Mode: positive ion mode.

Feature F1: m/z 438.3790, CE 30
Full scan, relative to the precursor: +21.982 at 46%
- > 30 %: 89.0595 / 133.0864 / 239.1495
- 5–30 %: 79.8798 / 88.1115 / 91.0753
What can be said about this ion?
The ion is C23H52NO6+. It comes off at 21.2 min.
Peak formulas, by exact mass: 91.0753 C4H11O2+

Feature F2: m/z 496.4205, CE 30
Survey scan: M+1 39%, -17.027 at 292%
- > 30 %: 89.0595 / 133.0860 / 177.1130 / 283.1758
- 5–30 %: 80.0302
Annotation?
Likely formula C26H54O7 ([M+NH4]+, ion C26H58NO7+). Class: Organooxygen compounds. It comes off at 21.2 min.
Ranked candidates for C26H54O7 [M+NH4]+: 30% 3,6,9,12,15,18-Hexaoxadotriacontan-1-ol, CCCCCCCCCCCCCCOCCOCCOCCOCCOCCOCCO | 7% CCCCCCCCCCCCC(C)OCCOCCOCCOCCOCCOCCO (in silico) | 63% something else

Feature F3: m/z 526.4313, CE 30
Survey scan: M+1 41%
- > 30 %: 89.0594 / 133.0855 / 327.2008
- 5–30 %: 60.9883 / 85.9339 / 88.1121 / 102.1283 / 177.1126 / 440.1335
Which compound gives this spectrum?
Likely formula C27H56O8 ([M+NH4]+, ion C27H60NO8+). Class: Organooxygen compounds. It comes off at 21.2 min.
Peak formulas, by exact mass: 327.2008 C14H31O8+ loss of C13H29N
Ranked candidates for C27H56O8 [M+NH4]+: 19% CCCCCCCCCCCCCOCCOCCOCCOCCOCCOCCOCCO | 10% CCCCCCCCCCCC(C)OCCOCCOCCOCCOCCOCCOCCO (in silico) | 71% something else

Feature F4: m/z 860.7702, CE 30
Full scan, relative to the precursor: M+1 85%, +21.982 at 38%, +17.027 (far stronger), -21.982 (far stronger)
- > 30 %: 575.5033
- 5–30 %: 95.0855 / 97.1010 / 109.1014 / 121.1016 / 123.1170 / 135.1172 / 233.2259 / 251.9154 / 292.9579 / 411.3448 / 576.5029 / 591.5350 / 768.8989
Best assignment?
triacylglycerol; TG 51:3; C54H98O6; [M+NH4]+. It comes off at 21.3 min.
Peak formulas, by exact mass: 591.5350 C38H71O4+ | 575.5033 C37H67O4+ | 233.2259 C17H29+ | 135.1172 C10H15+ | 123.1170 C9H15+ | 121.1016 C9H13+ | 109.1014 C8H13+ | 97.1010 C7H13+ | 95.0855 C7H11+

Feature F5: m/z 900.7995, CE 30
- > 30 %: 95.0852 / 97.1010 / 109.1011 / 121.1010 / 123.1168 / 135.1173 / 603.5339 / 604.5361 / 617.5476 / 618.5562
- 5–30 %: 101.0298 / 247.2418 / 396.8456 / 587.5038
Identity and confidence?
Likely formula C57H102O6 ([M+NH4]+, ion C57H106NO6+). Class: Glycerolipids. It comes off at 21.3 min.
Peak formulas, by exact mass: 618.5562 C40H74O4+• | 617.5476 C40H73O4+ | 603.5339 C39H71O4+ | 587.5038 C38H67O4+ | 247.2418 C18H31+ | 135.1173 C10H15+ | 123.1168 C9H15+ | 121.1010 C9H13+ | 109.1011 C8H13+ | 97.1010 C7H13+ | 95.0852 C7H11+

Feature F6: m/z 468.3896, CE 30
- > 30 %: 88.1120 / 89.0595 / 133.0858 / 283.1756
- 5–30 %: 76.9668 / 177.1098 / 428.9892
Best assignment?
The ion is C24H54NO7+. It comes off at 21.3 min.

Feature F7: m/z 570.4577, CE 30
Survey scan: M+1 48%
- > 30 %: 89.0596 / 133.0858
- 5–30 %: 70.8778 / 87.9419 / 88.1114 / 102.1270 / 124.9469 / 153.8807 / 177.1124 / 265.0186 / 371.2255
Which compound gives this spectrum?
Likely formula C29H60O9 ([M+NH4]+, ion C29H64NO9+). Class: Organooxygen compounds. It comes off at 21.3 min.
Peak formulas, by exact mass: 177.1124 C8H17O4+ | 133.0858 C6H13O3+ | 89.0596 C4H9O2+
Ranked candidates for C29H60O9 [M+NH4]+: 26% CCCCCCCCCCCC(C)OCCOCCOCCOCCOCCOCCOCCOCCO | 14% CCCCCCCCCCCCCOCCOCCOCCOCCOCCOCCOCCOCCO | 4% CCCCCCCCCCC(CC)OCCOCCOCCOCCOCCOCCOCCOCCO (in silico) | 3% CCCCCCC(CCCCCC)OCCOCCOCCOCCOCCOCCOCCOCCO (in silico) | 53% something else

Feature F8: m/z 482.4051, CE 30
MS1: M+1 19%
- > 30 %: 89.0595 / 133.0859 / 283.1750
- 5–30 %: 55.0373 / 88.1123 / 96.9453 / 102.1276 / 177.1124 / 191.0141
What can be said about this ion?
Likely formula C25H52O7 ([M+NH4]+, ion C25H56NO7+). Class: Organooxygen compounds. It comes off at 21.3 min.
Peak formulas, by exact mass: 283.1750 C12H27O7+ loss of C13H29N
Ranked candidates for C25H52O7 [M+NH4]+: 28% CCCCCCCCCCCCCOCCOCCOCCOCCOCCOCCO | 6% CCCCCCCCCCCC(C)OCCOCCOCCOCCOCCOCCO (in silico) | 66% something else

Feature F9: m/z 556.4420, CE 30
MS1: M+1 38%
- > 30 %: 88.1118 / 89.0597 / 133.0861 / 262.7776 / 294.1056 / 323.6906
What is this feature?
The ion is C28H62NO9+. Class: Organooxygen compounds. It comes off at 21.3 min.
Peak formulas, by exact mass: 133.0861 C6H13O3+ | 89.0597 C4H9O2+

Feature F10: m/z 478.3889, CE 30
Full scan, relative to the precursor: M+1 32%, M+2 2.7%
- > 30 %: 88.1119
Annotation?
The ion is C29H52NO4+. Class: Steroids and steroid derivatives. It comes off at 21.3 min.
Peak formulas, by exact mass: 88.1119 C5H14N+

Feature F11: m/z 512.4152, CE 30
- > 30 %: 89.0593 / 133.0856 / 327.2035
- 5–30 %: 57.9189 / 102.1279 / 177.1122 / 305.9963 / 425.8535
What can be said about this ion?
Likely formula C26H54O8 ([M+NH4]+, ion C26H58NO8+). Class: Organooxygen compounds. It comes off at 21.3 min.
Peak formulas, by exact mass: 177.1122 C8H17O4+ | 133.0856 C6H13O3+ | 89.0593 C4H9O2+
Ranked candidates for C26H54O8 [M+NH4]+: 30% Dodecylheptaglycol, CCCCCCCCCCCCOCCOCCOCCOCCOCCOCCOCCO | 5% CCCCCCCCCCC(C)OCCOCCOCCOCCOCCOCCOCCO (in silico) | 65% something else

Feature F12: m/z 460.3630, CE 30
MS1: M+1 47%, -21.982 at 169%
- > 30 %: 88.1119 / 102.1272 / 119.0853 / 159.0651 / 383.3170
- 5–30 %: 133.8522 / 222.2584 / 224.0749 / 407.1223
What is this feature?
The ion is C25H50NO6+. It comes off at 21.3 min.
Peak formulas, by exact mass: 159.0651 C7H11O4+ | 119.0853 C9H11+

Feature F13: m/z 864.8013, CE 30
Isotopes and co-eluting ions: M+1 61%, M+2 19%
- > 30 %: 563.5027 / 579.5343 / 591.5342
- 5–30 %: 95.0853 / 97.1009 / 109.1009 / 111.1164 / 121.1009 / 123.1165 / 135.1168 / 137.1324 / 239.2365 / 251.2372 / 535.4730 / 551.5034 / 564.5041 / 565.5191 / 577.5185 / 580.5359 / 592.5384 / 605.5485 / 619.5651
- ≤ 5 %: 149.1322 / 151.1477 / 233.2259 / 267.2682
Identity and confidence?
Lipid: TG 51:1 (C54H102O6, [M+NH4]+). Sum composition; the individual chains are not resolved. It comes off at 21.3 min.
Peak formulas, by exact mass: 619.5651 C40H75O4+ | 605.5485 C39H73O4+ | 591.5342 C38H71O4+ | 579.5343 C37H71O4+ | 577.5185 C37H69O4+ | 565.5191 C36H69O4+ | 563.5027 C36H67O4+ | 551.5034 C35H67O4+ | 267.2682 C18H35O+ | 251.2372 C17H31O+ | 239.2365 C16H31O+ | 151.1477 C11H19+ | 149.1322 C11H17+ | 137.1324 C10H17+ | 135.1168 C10H15+ | 123.1165 C9H15+ | 121.1009 C9H13+ | 111.1164 C8H15+ | 109.1009 C8H13+ | 97.1009 C7H13+ | 95.0853 C7H11+

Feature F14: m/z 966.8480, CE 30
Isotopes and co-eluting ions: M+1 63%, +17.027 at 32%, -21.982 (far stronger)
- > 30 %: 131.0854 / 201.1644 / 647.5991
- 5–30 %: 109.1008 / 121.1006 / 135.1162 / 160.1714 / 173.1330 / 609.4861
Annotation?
The ion is C62H112NO6+. Class: Glycerolipids. It comes off at 21.3 min.
Peak formulas, by exact mass: 647.5991 C45H77NO+• | 609.4861 C40H65O4+ | 173.1330 C13H17+ | 135.1162 C10H15+ | 131.0854 C10H11+ | 121.1006 C9H13+ | 109.1008 C8H13+

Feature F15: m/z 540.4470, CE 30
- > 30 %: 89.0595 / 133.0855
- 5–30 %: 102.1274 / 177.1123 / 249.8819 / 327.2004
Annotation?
The ion is C28H62NO8+. It comes off at 21.3 min.
Peak formulas, by exact mass: 327.2004 C14H31O8+

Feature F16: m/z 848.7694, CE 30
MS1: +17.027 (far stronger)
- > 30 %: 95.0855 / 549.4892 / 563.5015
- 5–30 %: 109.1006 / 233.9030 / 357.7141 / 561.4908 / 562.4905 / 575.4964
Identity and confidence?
Likely formula C53H98O6 ([M+NH4]+, ion C53H102NO6+). Class: Glycerolipids. It comes off at 21.3 min.
Peak formulas, by exact mass: 563.5015 C36H67O4+ | 109.1006 C8H13+ | 95.0855 C7H11+

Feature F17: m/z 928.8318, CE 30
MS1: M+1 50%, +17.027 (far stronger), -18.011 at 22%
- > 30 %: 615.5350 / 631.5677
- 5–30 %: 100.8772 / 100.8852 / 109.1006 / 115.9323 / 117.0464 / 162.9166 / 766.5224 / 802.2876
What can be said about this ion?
triacylglycerol; TG 56:4; C59H106O6; [M+NH4]+. It comes off at 21.4 min.
Peak formulas, by exact mass: 615.5350 C40H71O4+ | 109.1006 C8H13+

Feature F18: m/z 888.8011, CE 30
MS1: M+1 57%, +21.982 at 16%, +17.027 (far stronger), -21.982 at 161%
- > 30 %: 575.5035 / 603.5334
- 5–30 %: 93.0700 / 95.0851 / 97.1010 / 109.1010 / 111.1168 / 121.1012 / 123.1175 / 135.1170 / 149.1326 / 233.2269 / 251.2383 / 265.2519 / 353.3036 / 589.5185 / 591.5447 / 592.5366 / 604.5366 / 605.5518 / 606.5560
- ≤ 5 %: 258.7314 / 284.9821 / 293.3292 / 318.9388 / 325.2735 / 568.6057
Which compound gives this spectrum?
Level 3: TG 53:3 | C56H102O6 | [M+NH4]+. It comes off at 21.4 min.
Peak formulas, by exact mass: 603.5334 C39H71O4+ | 589.5185 C38H69O4+ | 575.5035 C37H67O4+ | 353.3036 C22H41O3+ | 325.2735 C20H37O3+ | 265.2519 C18H33O+ | 233.2269 C17H29+ | 149.1326 C11H17+ | 135.1170 C10H15+ | 123.1175 C9H15+ | 121.1012 C9H13+ | 111.1168 C8H15+ | 109.1010 C8H13+ | 97.1010 C7H13+ | 95.0851 C7H11+ | 93.0700 C7H9+

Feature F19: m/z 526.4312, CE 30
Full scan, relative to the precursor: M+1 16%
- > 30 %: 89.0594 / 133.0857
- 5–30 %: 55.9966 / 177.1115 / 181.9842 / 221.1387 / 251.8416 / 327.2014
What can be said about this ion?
Likely formula C27H56O8 ([M+NH4]+, ion C27H60NO8+). Class: Organooxygen compounds. It comes off at 21.4 min.
Peak formulas, by exact mass: 327.2014 C14H31O8+ loss of C13H29N
Ranked candidates for C27H56O8 [M+NH4]+: 19% CCCCCCCCCCCCCOCCOCCOCCOCCOCCOCCOCCO | 10% CCCCCCCCCCCC(C)OCCOCCOCCOCCOCCOCCOCCO (in silico) | 71% something else

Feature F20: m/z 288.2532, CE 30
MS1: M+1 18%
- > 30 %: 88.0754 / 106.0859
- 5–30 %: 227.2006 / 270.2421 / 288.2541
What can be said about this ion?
[M+H]+ of C16H33NO3: Lauryl diethanolamide, CCCCCCCCCCCC(=O)N(CCO)CCO, or an isomer much like it. Class: Fatty Acyls. It comes off at 21.4 min.
Peak formulas, by exact mass: 288.2541 C16H34NO3+ precursor | 270.2421 C16H32NO2+ loss of H2O | 227.2006 C14H27O2+ loss of C2H7NO | 106.0859 C4H12NO2+ loss of C12H22O | 88.0754 C4H10NO+
Ranked candidates for C16H33NO3 [M+H]+: 16% Lauryl diethanolamide, CCCCCCCCCCCC(=O)N(CCO)CCO | 84% something else

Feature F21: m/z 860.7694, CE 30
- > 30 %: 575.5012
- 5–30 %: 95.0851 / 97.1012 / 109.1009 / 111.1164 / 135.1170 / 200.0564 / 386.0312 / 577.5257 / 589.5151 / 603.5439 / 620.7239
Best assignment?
Likely formula C54H98O6 ([M+NH4]+, ion C54H102NO6+). Class: Glycerolipids. It comes off at 21.4 min.
Peak formulas, by exact mass: 575.5012 C37H67O4+ | 135.1170 C10H15+ | 111.1164 C8H15+ | 109.1009 C8H13+ | 97.1012 C7H13+ | 95.0851 C7H11+

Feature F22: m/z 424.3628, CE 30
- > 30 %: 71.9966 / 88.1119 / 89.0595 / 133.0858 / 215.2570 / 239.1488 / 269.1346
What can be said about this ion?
The ion is C22H50NO6+. It comes off at 21.4 min.
Peak formulas, by exact mass: 239.1488 C10H23O6+ loss of C12H27N

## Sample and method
Species: Caenorhabditis elegans
Instrument: Thermo Orbitrap ID-X Tribrid
Sample: time: day 1 adult; material: whole worms (day 1 adults); genotype: osm-8(dr170) ptr-23(dr180) double mutant; method: positive mode lipidomics, C18; medium: NGM plates with OP50, 51 mM NaCl; sample source: C.Elegans tissue
Dataset: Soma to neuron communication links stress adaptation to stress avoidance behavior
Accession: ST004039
